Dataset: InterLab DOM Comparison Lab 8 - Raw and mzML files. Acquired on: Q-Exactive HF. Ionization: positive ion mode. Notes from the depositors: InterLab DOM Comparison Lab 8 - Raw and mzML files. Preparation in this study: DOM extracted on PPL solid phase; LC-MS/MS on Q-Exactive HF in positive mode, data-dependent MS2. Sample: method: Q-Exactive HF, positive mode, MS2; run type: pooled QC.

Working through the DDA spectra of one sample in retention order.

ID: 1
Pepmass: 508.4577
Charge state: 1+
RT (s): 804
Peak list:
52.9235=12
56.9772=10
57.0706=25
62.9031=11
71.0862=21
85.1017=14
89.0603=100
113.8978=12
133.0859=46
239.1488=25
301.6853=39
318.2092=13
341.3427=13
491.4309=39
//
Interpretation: Ion C28H62NO6+, likely [M+NH4]+ of C28H58O6; structure open.
Ranked candidates for C28H58O6 [M+NH4]+: 2-[2-[2-[2-(2-octadecoxyethoxy)ethoxy]ethoxy]ethoxy]ethanol, CCCCCCCCCCCCCCCCCCOCCOCCOCCOCCOCCO, p=0.48 | none of these, p=0.52
Peak formulas, by exact mass: m/z 57.0706 C4H9+ | m/z 71.0862 C5H11+ | m/z 85.1017 C6H13+ | m/z 239.1488 C10H23O6+ | m/z 491.4309 C28H59O6+ (loss of NH3)

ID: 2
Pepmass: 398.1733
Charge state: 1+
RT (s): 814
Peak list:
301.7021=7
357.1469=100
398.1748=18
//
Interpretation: No confident match or formula.

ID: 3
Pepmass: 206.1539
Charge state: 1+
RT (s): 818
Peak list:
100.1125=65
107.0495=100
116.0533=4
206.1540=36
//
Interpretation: Ion C13H20NO+, likely [M+H]+ of C13H19NO; structure open. Class: Phenols.
Ranked candidates for C13H19NO [M+H]+: 2-[(cyclohexylamino)methyl]phenol, Oc1ccccc1CNC1CCCCC1, p=0.46 | none of these, p=0.54
Peak formulas, by exact mass: m/z 100.1125 C6H14N+ | m/z 107.0495 C7H7O+ (loss of C6H13N) | m/z 206.1540 C13H20NO+ (precursor)

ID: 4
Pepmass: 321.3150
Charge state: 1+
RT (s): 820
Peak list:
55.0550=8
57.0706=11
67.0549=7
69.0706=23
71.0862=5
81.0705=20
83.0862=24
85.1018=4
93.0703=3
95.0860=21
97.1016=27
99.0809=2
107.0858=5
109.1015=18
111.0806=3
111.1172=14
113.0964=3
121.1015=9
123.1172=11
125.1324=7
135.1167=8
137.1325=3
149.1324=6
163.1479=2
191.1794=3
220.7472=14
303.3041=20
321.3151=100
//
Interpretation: The ion is C22H41O+. Class: Fatty Acyls.
Peak formulas, by exact mass: m/z 55.0550 C4H7+ | m/z 57.0706 C4H9+ | m/z 67.0549 C5H7+ | m/z 69.0706 C5H9+ | m/z 71.0862 C5H11+ | m/z 81.0705 C6H9+ | m/z 83.0862 C6H11+ | m/z 85.1018 C6H13+ | m/z 93.0703 C7H9+ | m/z 95.0860 C7H11+ | m/z 97.1016 C7H13+ | m/z 99.0809 C6H11O+ | m/z 107.0858 C8H11+ | m/z 109.1015 C8H13+ | m/z 111.0806 C7H11O+ | m/z 111.1172 C8H15+ | m/z 113.0964 C7H13O+ | m/z 121.1015 C9H13+ | m/z 123.1172 C9H15+ | m/z 125.1324 C9H17+ | m/z 135.1167 C10H15+ | m/z 137.1325 C10H17+ | m/z 149.1324 C11H17+ | m/z 163.1479 C12H19+ | m/z 191.1794 C14H23+ | m/z 321.3151 C22H41O+ (precursor)
